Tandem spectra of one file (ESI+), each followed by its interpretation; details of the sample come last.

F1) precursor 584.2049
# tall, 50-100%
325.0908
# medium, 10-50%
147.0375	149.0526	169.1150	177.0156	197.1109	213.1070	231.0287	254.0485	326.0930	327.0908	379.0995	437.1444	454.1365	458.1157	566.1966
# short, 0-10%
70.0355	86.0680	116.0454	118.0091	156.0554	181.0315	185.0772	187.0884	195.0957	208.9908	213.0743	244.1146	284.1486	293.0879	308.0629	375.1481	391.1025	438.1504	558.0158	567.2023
Formula only (level 4): C28H28F3N7O2S, [M+H]+. Eluted at 111 s.
Peak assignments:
566.1966: C28H27F3N7OS+
327.0908: C16H15N4O2S+
187.0884: C8H12FN2O2+
169.1150: C6H15F2N2O+
149.0526: C5H7F2N2O+
147.0375: C2H6F3N2O2+
116.0454: C3H6N3O2+

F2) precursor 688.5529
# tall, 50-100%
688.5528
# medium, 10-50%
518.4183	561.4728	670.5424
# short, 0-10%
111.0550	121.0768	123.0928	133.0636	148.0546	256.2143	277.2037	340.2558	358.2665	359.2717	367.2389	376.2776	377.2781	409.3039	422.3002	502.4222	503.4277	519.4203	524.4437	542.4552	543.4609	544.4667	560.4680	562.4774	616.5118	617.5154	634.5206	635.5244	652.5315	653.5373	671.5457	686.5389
Formula C42H73NO6 ([M+H]+), rings plus double bonds: 7. No structure assigned. Eluted at 331 s.
Peak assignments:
688.5528: precursor
671.5457: C42H73NO5+•
670.5424: C42H72NO5+
653.5373: C42H71NO4+•
652.5315: C42H70NO4+
635.5244: C39H71O6+
634.5206: C42H68NO3+
616.5118: C42H66NO2+
561.4728: C35H63NO4+•
560.4680: C35H62NO4+
543.4609: C32H63O6+
542.4552: C35H60NO3+
518.4183: C32H56NO4+
376.2776: C27H36O+•
359.2717: C27H35+
358.2665: C27H34+•
277.2037: C17H27NO2+•

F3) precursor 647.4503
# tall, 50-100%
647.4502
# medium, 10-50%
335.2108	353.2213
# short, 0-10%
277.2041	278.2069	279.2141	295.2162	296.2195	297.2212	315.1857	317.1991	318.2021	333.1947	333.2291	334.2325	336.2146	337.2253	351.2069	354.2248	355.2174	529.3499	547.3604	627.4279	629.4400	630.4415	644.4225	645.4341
No annotation. Eluted at 338 s.

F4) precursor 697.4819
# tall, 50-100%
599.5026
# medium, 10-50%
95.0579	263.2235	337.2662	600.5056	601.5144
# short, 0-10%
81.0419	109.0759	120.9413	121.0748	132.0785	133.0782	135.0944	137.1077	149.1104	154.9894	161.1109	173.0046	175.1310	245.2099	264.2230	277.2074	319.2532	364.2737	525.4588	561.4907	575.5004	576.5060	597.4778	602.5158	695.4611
C39H70O8P+; most likely C39H69O8P as [M+H]+. No structure assigned. Likely class: Glycerophospholipids. (p = 0.93). Eluted at 389 s.
Peak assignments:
599.5026: C39H67O4+
575.5004: C37H67O4+
561.4907: C36H65O4+
245.2099: C14H29O3+
154.9894: C6H4O3P+

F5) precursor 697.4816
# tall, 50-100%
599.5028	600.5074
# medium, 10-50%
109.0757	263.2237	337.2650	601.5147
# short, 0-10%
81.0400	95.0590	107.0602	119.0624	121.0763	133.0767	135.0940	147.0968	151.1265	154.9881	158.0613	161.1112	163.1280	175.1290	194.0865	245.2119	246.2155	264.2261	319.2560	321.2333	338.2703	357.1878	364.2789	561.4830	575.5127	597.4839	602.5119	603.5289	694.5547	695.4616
C39H70O8P+; most likely C39H69O8P as [M+H]+. No structure assigned. Likely class: Glycerophospholipids. (p = 0.91). Eluted at 390 s.
Peak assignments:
599.5028: C39H67O4+
245.2119: C14H29O3+

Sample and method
Organism: Polyporus leptocephalus
Instrument: impact HD
Study design: Wild mushroom fruiting bodies collected at a regional mushroom festival were profiled by untargeted LC-MS/MS to catalogue their metabolites. Samples are many different species with no treatment groups; blanks and QC runs are included.
Run details: extract: methanol; material: mushroom fruiting body tissue; setting: wild collected, mushroom festival, rural
Data set: Mount Pisgah Mushrooms 2019 Samples
